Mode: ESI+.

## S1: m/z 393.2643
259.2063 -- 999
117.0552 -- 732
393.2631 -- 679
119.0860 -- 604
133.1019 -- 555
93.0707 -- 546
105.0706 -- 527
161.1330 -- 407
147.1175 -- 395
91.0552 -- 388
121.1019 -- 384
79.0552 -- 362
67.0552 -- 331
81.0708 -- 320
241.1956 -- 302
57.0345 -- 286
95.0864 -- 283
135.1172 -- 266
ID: The ion is C23H37O5+. Retention time: 4.5 min.
Assigned peaks: 57.0345 C3H5O+; 67.0552 C5H7+; 79.0552 C6H7+; 81.0708 C6H9+; 91.0552 C7H7+; 93.0707 C7H9+; 95.0864 C7H11+; 105.0706 C8H9+; 117.0552 C5H9O3+; 119.0860 C9H11+; 121.1019 C9H13+; 133.1019 C10H13+; 135.1172 C10H15+; 147.1175 C11H15+; 161.1330 C12H17+; 241.1956 C18H25+; 259.2063 C18H27O+; 393.2631 C23H37O5+ precursor

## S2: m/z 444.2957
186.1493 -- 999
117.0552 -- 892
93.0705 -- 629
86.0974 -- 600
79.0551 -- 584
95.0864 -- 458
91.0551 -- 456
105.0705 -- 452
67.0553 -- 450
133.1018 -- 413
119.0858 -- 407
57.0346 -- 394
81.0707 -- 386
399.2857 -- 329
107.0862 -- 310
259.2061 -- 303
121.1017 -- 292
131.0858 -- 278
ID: The ion is C23H42NO7+. Retention time: 4.6 min.
Assigned peaks: 57.0346 C3H5O+; 67.0553 C5H7+; 79.0551 C6H7+; 81.0707 C6H9+; 91.0551 C7H7+; 93.0705 C7H9+; 95.0864 C7H11+; 105.0705 C8H9+; 107.0862 C8H11+; 117.0552 C5H9O3+; 119.0858 C9H11+; 121.1017 C9H13+; 131.0858 C10H11+; 133.1018 C10H13+; 186.1493 C10H20NO2+

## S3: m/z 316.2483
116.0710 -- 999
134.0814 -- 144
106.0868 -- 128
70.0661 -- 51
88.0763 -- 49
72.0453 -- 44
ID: The ion is C17H34NO4+. Retention time: 4.7 min.
Assigned peaks: 70.0661 C4H8N+; 72.0453 C3H6NO+; 88.0763 C4H10NO+; 106.0868 C4H12NO2+; 116.0710 C5H10NO2+; 134.0814 C5H12NO3+

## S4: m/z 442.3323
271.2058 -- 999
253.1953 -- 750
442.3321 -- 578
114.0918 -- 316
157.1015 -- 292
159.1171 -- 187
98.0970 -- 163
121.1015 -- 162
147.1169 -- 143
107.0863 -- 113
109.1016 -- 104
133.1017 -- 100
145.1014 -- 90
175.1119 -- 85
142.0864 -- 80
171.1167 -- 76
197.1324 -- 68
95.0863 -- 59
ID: Ion C28H44NO3+, likely [M+H]+ of C28H43NO3; structure open. Retention time: 4.7 min.
Assigned peaks: 95.0863 C7H11+; 98.0970 C6H12N+; 107.0863 C8H11+; 109.1016 C8H13+; 114.0918 C6H12NO+; 121.1015 C9H13+; 133.1017 C10H13+; 142.0864 C7H12NO2+; 145.1014 C11H13+; 147.1169 C11H15+; 157.1015 C12H13+; 159.1171 C12H15+; 171.1167 C13H15+; 175.1119 C12H15O+; 197.1324 C15H17+; 253.1953 C19H25+; 271.2058 C19H27O+; 442.3321 C28H44NO3+ precursor
Structure candidates for C28H43NO3 [M+H]+, most likely first: 12% CC1CCC2(OC3CC4C5CC=C6CC(O)CCC6(C)C5CCC4(C)C3C2C)N(C=O)C1 (in silico); 3% CC1CCC2(NC1)OC1CC3C4CC=C5CC(OC=O)CCC5(C)C4CCC3(C)C1C2C (in silico); 85% none of these

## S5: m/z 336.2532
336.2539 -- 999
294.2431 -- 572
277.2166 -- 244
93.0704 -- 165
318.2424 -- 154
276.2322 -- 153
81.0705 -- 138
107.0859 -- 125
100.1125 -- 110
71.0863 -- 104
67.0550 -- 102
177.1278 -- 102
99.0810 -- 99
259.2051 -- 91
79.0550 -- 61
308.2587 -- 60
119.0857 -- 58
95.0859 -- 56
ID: The ion is C20H34NO3+. Retention time: 4.7 min.
Assigned peaks: 67.0550 C5H7+; 71.0863 C5H11+; 79.0550 C6H7+; 81.0705 C6H9+; 93.0704 C7H9+; 95.0859 C7H11+; 99.0810 C6H11O+; 100.1125 C6H14N+; 107.0859 C8H11+; 119.0857 C9H11+; 177.1278 C12H17O+; 276.2322 C18H30NO+ loss of C2H4O2; 277.2166 C18H29O2+ loss of C2H5NO; 294.2431 C18H32NO2+ loss of C2H2O; 308.2587 C19H34NO2+ loss of CO; 336.2539 C20H34NO3+ precursor

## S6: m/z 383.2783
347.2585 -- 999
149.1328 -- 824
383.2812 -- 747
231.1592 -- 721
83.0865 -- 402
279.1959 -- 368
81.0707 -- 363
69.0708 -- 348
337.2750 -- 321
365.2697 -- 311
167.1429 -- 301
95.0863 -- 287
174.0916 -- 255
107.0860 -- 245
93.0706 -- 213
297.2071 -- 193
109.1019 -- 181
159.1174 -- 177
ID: The ion is C22H39O5+. Retention time: 4.8 min.
Assigned peaks: 69.0708 C5H9+; 81.0707 C6H9+; 83.0865 C6H11+; 93.0706 C7H9+; 95.0863 C7H11+; 107.0860 C8H11+; 109.1019 C8H13+; 149.1328 C11H17+; 159.1174 C12H15+; 167.1429 C11H19O+; 231.1592 C12H23O4+; 279.1959 C17H27O3+; 297.2071 C17H29O4+ loss of C5H10O; 337.2750 C21H37O3+ loss of CH2O2; 347.2585 C22H35O3+ loss of 2 H2O; 365.2697 C22H37O4+ loss of H2O; 383.2812 C22H39O5+ precursor

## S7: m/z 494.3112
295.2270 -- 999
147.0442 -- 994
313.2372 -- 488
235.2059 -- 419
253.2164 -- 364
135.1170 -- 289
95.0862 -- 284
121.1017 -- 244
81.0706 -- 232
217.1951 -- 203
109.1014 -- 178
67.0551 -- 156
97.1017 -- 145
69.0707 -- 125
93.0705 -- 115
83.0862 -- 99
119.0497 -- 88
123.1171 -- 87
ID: Ion C27H44NO7+, likely [M+NH4]+ of C27H40O7; structure open. Retention time: 4.8 min.
Assigned peaks: 67.0551 C5H7+; 69.0707 C5H9+; 81.0706 C6H9+; 83.0862 C6H11+; 93.0705 C7H9+; 95.0862 C7H11+; 97.1017 C7H13+; 109.1014 C8H13+; 119.0497 C8H7O+; 121.1017 C9H13+; 123.1171 C9H15+; 135.1170 C10H15+; 147.0442 C9H7O2+; 217.1951 C16H25+; 235.2059 C16H27O+; 253.2164 C16H29O2+; 295.2270 C18H31O3+; 313.2372 C18H33O4+

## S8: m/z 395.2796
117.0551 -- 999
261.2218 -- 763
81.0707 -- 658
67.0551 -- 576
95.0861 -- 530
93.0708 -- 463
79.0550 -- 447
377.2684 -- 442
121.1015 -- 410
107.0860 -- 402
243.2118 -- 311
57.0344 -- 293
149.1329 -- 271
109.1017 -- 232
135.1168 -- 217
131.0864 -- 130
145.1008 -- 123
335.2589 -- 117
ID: The ion is C23H39O5+. Retention time: 4.8 min.
Assigned peaks: 57.0344 C3H5O+; 67.0551 C5H7+; 79.0550 C6H7+; 81.0707 C6H9+; 93.0708 C7H9+; 95.0861 C7H11+; 107.0860 C8H11+; 109.1017 C8H13+; 117.0551 C5H9O3+; 121.1015 C9H13+; 131.0864 C10H11+; 135.1168 C10H15+; 145.1008 C11H13+; 149.1329 C11H17+; 243.2118 C18H27+; 261.2218 C18H29O+; 335.2589 C21H35O3+ loss of C2H4O2

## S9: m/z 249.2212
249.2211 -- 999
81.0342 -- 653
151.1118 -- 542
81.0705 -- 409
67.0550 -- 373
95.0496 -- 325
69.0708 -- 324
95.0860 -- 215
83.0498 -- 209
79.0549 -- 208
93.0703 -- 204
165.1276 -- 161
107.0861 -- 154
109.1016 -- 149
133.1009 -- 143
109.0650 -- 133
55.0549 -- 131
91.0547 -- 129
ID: The ion is C17H29O+. Retention time: 4.8 min.
Assigned peaks: 55.0549 C4H7+; 67.0550 C5H7+; 69.0708 C5H9+; 79.0549 C6H7+; 81.0342 C5H5O+; 81.0705 C6H9+; 83.0498 C5H7O+; 91.0547 C7H7+; 93.0703 C7H9+; 95.0496 C6H7O+; 95.0860 C7H11+; 107.0861 C8H11+; 109.0650 C7H9O+; 109.1016 C8H13+; 133.1009 C10H13+; 151.1118 C10H15O+ loss of C7H14; 165.1276 C11H17O+ loss of C6H12; 249.2211 C17H29O+ precursor

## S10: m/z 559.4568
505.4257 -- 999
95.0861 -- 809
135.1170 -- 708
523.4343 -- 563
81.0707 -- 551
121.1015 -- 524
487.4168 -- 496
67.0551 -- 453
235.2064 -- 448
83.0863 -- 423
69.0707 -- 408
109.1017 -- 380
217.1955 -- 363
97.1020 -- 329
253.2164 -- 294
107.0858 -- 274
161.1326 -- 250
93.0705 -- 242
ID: Ion C32H63O7+, likely [M+H]+ of C32H62O7; structure open. Class: Fatty Acyls. Retention time: 4.8 min.
Assigned peaks: 67.0551 C5H7+; 69.0707 C5H9+; 81.0707 C6H9+; 83.0863 C6H11+; 93.0705 C7H9+; 95.0861 C7H11+; 97.1020 C7H13+; 107.0858 C8H11+; 109.1017 C8H13+; 121.1015 C9H13+; 135.1170 C10H15+; 161.1326 C12H17+; 217.1955 C16H25+; 235.2064 C16H27O+; 253.2164 C16H29O2+; 487.4168 C32H55O3+ loss of H8O4; 505.4257 C32H57O4+ loss of 3 H2O
Structure candidates for C32H62O7 [M+H]+, most likely first: 10% O=C(O)CCCCCCCCC(O)CCCCCCOC(=O)CCCCCCCCC(O)CCCCCCO; 6% O=C(O)CCCCCCCCC(CCCCCCO)OC(=O)CCCCCCCCC(O)CCCCCCO; 84% none of these

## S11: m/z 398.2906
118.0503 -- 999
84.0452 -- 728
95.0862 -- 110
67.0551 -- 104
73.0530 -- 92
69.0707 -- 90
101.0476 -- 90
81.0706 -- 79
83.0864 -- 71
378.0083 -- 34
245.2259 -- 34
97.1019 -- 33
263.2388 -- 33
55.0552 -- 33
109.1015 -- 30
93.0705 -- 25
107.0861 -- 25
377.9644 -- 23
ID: The ion is C22H40NO5+. Retention time: 5.0 min.
Assigned peaks: 67.0551 C5H7+; 69.0707 C5H9+; 81.0706 C6H9+; 83.0864 C6H11+; 84.0452 C4H6NO+; 95.0862 C7H11+; 118.0503 C4H8NO3+

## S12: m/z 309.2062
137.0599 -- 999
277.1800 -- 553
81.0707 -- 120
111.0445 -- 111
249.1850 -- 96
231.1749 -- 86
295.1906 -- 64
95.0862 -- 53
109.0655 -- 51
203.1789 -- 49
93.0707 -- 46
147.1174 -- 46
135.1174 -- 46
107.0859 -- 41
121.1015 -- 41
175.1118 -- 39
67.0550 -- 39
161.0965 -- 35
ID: The ion is C18H29O4+. Retention time: 5.1 min.
Assigned peaks: 81.0707 C6H9+; 93.0707 C7H9+; 95.0862 C7H11+; 107.0859 C8H11+; 109.0655 C7H9O+; 111.0445 C6H7O2+; 121.1015 C9H13+; 135.1174 C10H15+; 137.0599 C8H9O2+; 147.1174 C11H15+; 231.1749 C16H23O+ loss of C2H6O3; 249.1850 C16H25O2+ loss of C2H4O2; 277.1800 C17H25O3+ loss of CH4O; 295.1906 C17H27O4+ loss of CH2

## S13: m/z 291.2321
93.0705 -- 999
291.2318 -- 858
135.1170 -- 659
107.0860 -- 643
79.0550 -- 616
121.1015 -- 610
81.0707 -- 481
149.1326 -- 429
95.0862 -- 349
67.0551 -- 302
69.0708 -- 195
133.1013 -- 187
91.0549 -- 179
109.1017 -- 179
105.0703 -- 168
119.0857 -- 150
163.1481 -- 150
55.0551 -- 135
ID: The ion is C19H31O2+. Retention time: 5.1 min.
Assigned peaks: 55.0551 C4H7+; 67.0551 C5H7+; 69.0708 C5H9+; 79.0550 C6H7+; 81.0707 C6H9+; 91.0549 C7H7+; 93.0705 C7H9+; 95.0862 C7H11+; 105.0703 C8H9+; 107.0860 C8H11+; 109.1017 C8H13+; 119.0857 C9H11+; 121.1015 C9H13+; 133.1013 C10H13+; 135.1170 C10H15+; 149.1326 C11H17+; 163.1481 C12H19+; 291.2318 C19H31O2+ precursor

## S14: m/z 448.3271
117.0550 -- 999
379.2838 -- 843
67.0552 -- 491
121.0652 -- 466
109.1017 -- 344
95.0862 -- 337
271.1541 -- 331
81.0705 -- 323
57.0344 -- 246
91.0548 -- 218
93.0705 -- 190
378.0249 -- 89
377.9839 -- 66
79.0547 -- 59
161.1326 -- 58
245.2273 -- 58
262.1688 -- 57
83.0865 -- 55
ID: Ion C23H46NO7+, likely [M+NH4]+ of C23H42O7; structure open. Class: Fatty Acyls. Retention time: 5.2 min.
Assigned peaks: 57.0344 C3H5O+; 67.0552 C5H7+; 79.0547 C6H7+; 81.0705 C6H9+; 83.0865 C6H11+; 91.0548 C7H7+; 93.0705 C7H9+; 95.0862 C7H11+; 109.1017 C8H13+; 117.0550 C5H9O3+; 121.0652 C8H9O+; 161.1326 C12H17+; 245.2273 C18H29+

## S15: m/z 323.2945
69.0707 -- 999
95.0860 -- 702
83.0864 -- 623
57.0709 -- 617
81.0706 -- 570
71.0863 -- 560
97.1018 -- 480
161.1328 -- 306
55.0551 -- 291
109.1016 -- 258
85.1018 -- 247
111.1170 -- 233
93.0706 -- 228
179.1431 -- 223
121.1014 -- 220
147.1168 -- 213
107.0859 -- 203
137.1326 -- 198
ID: The ion is C21H39O2+. Retention time: 5.2 min.
Assigned peaks: 55.0551 C4H7+; 57.0709 C4H9+; 69.0707 C5H9+; 71.0863 C5H11+; 81.0706 C6H9+; 83.0864 C6H11+; 85.1018 C6H13+; 93.0706 C7H9+; 95.0860 C7H11+; 97.1018 C7H13+; 107.0859 C8H11+; 109.1016 C8H13+; 111.1170 C8H15+; 121.1014 C9H13+; 137.1326 C10H17+; 147.1168 C11H15+; 161.1328 C12H17+; 179.1431 C12H19O+

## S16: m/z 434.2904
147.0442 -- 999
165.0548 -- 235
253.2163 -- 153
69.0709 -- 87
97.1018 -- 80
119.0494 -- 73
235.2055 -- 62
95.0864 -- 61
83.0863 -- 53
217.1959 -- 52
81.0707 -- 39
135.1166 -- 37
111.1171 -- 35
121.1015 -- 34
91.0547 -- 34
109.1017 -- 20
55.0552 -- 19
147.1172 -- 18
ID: Ion C25H40NO5+, likely [M+NH4]+ of C25H36O5; structure open. Retention time: 5.5 min.
Assigned peaks: 69.0709 C5H9+; 83.0863 C6H11+; 95.0864 C7H11+; 97.1018 C7H13+; 119.0494 C8H7O+; 147.0442 C9H7O2+; 165.0548 C9H9O3+; 217.1959 C16H25+; 253.2163 C16H29O2+

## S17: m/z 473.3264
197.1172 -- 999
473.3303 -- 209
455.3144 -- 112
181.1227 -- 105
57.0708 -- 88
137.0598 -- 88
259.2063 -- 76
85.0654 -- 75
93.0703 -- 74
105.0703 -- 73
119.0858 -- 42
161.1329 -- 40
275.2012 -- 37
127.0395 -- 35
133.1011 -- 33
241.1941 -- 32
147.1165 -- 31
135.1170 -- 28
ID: The ion is C29H45O5+. Retention time: 5.6 min.
Assigned peaks: 57.0708 C4H9+; 85.0654 C5H9O+; 93.0703 C7H9+; 105.0703 C8H9+; 119.0858 C9H11+; 137.0598 C8H9O2+; 161.1329 C12H17+; 181.1227 C11H17O2+; 197.1172 C11H17O3+; 259.2063 C18H27O+; 473.3303 C29H45O5+ precursor

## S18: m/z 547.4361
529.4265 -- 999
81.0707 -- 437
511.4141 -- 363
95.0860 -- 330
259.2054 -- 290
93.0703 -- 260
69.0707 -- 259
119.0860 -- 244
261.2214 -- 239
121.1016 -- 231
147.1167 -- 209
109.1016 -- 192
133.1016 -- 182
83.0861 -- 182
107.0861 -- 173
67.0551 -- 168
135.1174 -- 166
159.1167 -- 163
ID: The ion is C34H59O5+. Retention time: 5.9 min.
Assigned peaks: 67.0551 C5H7+; 69.0707 C5H9+; 81.0707 C6H9+; 83.0861 C6H11+; 93.0703 C7H9+; 95.0860 C7H11+; 107.0861 C8H11+; 109.1016 C8H13+; 119.0860 C9H11+; 121.1016 C9H13+; 133.1016 C10H13+; 135.1174 C10H15+; 147.1167 C11H15+; 159.1167 C12H15+; 261.2214 C18H29O+; 529.4265 C34H57O4+ loss of H2O

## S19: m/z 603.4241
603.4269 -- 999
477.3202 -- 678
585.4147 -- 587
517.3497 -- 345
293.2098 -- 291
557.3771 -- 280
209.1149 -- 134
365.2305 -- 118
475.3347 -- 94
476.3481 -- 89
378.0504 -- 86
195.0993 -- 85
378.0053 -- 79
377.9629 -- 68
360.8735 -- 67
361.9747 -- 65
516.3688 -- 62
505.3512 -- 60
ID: Ion C34H60NaO7+, likely [M+Na]+ of C34H60O7; structure open. Retention time: 5.9 min.
Assigned peaks: 195.0993 C9H16NaO3+; 209.1149 C10H18NaO3+; 293.2098 C16H30NaO3+; 365.2305 C19H34NaO5+; 477.3202 C26H46NaO6+; 505.3512 C28H50NaO6+ loss of C6H10O; 517.3497 C29H50NaO6+ loss of C5H10O; 585.4147 C34H58NaO6+ loss of H2O; 603.4269 C34H60NaO7+ precursor

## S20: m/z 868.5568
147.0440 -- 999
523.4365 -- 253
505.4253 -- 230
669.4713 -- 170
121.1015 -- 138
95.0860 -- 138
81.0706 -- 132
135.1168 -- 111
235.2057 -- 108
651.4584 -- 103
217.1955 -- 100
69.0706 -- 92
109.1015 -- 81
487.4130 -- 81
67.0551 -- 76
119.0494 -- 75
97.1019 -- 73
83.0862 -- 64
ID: Ion C50H78NO11+, likely [M+NH4]+ of C50H74O11; structure open. Retention time: 6.0 min.
Assigned peaks: 67.0551 C5H7+; 69.0706 C5H9+; 81.0706 C6H9+; 83.0862 C6H11+; 95.0860 C7H11+; 97.1019 C7H13+; 109.1015 C8H13+; 119.0494 C8H7O+; 121.1015 C9H13+; 135.1168 C10H15+; 147.0440 C9H7O2+; 217.1955 C16H25+; 235.2057 C16H27O+; 505.4253 C32H57O4+; 523.4365 C32H59O5+

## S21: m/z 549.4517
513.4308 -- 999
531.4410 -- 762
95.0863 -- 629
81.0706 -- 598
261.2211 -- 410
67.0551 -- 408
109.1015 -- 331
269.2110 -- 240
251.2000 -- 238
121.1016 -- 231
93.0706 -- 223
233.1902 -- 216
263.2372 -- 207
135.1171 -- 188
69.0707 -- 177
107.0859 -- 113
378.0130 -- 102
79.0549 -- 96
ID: Ion C34H61O5+, likely [M+H]+ of C34H60O5; structure open. Retention time: 6.1 min.
Assigned peaks: 67.0551 C5H7+; 69.0707 C5H9+; 79.0549 C6H7+; 81.0706 C6H9+; 93.0706 C7H9+; 95.0863 C7H11+; 107.0859 C8H11+; 109.1015 C8H13+; 121.1016 C9H13+; 135.1171 C10H15+; 233.1902 C16H25O+; 263.2372 C18H31O+; 269.2110 C16H29O3+; 513.4308 C34H57O3+ loss of 2 H2O; 531.4410 C34H59O4+ loss of H2O

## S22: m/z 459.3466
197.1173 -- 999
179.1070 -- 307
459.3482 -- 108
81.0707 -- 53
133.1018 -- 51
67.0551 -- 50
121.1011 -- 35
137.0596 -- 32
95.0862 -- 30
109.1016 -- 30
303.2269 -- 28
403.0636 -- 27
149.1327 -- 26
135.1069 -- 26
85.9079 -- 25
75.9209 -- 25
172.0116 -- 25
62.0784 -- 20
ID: Tentative composition C29H47O4+. Retention time: 6.1 min.
Assigned peaks: 67.0551 C5H7+; 81.0707 C6H9+; 133.1018 C10H13+; 179.1070 C11H15O2+; 197.1173 C11H17O3+; 459.3482 C29H47O4+ precursor

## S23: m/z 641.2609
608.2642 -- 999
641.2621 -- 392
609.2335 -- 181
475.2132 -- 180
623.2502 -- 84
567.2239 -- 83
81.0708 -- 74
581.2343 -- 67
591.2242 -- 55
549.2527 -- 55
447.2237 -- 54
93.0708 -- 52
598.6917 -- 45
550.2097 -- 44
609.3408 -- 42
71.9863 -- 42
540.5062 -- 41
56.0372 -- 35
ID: Ion C34H32F3N8O2+; neutral C34H31F3N8O2, RDBE 22; structure open. Retention time: 6.2 min.
Assigned peaks: 81.0708 C6H9+; 567.2239 C31H26F3N8+ loss of C3H6O2; 591.2242 C33H26F3N8+ loss of CH6O2; 609.2335 C33H28F3N8O+ loss of CH4O; 623.2502 C34H30F3N8O+ loss of H2O; 641.2621 C34H32F3N8O2+ precursor

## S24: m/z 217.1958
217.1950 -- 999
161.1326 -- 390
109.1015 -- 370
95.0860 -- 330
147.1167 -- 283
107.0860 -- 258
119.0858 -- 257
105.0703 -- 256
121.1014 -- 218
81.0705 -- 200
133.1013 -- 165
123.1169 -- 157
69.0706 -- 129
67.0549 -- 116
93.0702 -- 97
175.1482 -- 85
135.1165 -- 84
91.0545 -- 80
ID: The ion is C16H25+. Retention time: 6.4 min.
Assigned peaks: 67.0549 C5H7+; 69.0706 C5H9+; 81.0705 C6H9+; 91.0545 C7H7+; 93.0702 C7H9+; 95.0860 C7H11+; 105.0703 C8H9+; 107.0860 C8H11+; 109.1015 C8H13+; 119.0858 C9H11+ loss of C7H14; 121.1014 C9H13+ loss of C7H12; 123.1169 C9H15+ loss of C7H10; 133.1013 C10H13+ loss of C6H12; 135.1165 C10H15+ loss of C6H10; 147.1167 C11H15+ loss of C5H10; 161.1326 C12H17+ loss of C4H8; 175.1482 C13H19+ loss of C3H6; 217.1950 C16H25+ precursor

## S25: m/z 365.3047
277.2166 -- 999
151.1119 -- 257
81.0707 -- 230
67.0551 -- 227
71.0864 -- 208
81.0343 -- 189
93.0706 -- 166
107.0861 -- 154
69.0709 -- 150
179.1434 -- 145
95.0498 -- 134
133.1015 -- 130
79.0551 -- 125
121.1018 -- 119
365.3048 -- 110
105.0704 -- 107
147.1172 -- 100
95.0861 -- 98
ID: The ion is C23H41O3+. Retention time: 6.6 min.
Assigned peaks: 67.0551 C5H7+; 69.0709 C5H9+; 71.0864 C5H11+; 79.0551 C6H7+; 81.0343 C5H5O+; 81.0707 C6H9+; 93.0706 C7H9+; 95.0498 C6H7O+; 95.0861 C7H11+; 105.0704 C8H9+; 107.0861 C8H11+; 121.1018 C9H13+; 133.1015 C10H13+; 147.1172 C11H15+; 151.1119 C10H15O+; 179.1434 C12H19O+; 277.2166 C18H29O2+ loss of C5H12O; 365.3048 C23H41O3+ precursor

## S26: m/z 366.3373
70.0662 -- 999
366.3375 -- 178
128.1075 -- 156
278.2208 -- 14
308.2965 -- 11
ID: The ion is C23H44NO2+. Retention time: 6.6 min.
Assigned peaks: 70.0662 C4H8N+; 128.1075 C7H14NO+; 366.3375 C23H44NO2+ precursor

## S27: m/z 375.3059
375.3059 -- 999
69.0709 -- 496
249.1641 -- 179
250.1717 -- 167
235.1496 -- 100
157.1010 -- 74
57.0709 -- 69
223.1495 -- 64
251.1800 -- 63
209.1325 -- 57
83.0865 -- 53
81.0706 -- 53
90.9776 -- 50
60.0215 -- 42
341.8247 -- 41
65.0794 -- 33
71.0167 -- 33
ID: The ion is C28H39+. Retention time: 6.6 min.
Assigned peaks: 57.0709 C4H9+; 69.0709 C5H9+; 81.0706 C6H9+; 83.0865 C6H11+; 157.1010 C12H13+; 209.1325 C16H17+; 223.1495 C17H19+; 235.1496 C18H19+; 249.1641 C19H21+; 250.1717 C19H22+•; 251.1800 C19H23+; 375.3059 C28H39+ precursor

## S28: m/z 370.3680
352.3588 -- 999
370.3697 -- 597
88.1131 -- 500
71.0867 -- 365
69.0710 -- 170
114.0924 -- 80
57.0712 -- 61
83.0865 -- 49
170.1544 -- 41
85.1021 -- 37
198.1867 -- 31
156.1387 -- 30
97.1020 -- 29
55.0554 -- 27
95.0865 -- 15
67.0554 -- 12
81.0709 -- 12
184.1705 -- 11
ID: Tentative composition C23H48NO2+. Retention time: 6.7 min.
Assigned peaks: 69.0710 C5H9+; 71.0867 C5H11+; 83.0865 C6H11+; 88.1131 C5H14N+; 114.0924 C6H12NO+; 170.1544 C10H20NO+; 352.3588 C23H46NO+ loss of H2O; 370.3697 C23H48NO2+ precursor

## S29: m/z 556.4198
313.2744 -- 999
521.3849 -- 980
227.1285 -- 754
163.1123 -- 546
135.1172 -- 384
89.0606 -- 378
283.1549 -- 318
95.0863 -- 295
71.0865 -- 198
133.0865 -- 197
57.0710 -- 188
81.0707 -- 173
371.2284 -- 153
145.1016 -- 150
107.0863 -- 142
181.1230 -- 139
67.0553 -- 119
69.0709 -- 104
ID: Ion C31H58NO7+, likely [M+NH4]+ of C31H54O7; structure open. Retention time: 6.8 min.
Assigned peaks: 57.0710 C4H9+; 67.0553 C5H7+; 69.0709 C5H9+; 71.0865 C5H11+; 81.0707 C6H9+; 95.0863 C7H11+; 107.0863 C8H11+; 135.1172 C10H15+; 145.1016 C11H13+; 163.1123 C11H15O+; 181.1230 C11H17O2+; 227.1285 C12H19O4+; 283.1549 C15H23O5+; 313.2744 C19H37O3+; 521.3849 C31H53O6+ loss of H2O + NH3

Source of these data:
Source: Solanum melongena
Mass spectrometer: Q Exactive
Study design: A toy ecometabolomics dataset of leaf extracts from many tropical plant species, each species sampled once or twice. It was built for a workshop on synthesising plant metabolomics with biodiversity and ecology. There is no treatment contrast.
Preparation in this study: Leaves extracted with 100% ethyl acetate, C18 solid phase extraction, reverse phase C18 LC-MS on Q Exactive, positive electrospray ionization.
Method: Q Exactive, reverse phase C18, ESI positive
Extract: ethyl acetate (100%)
Material: leaves
Study: sdiv ecometabolomics toydataset
Keywords: ecometabolomics
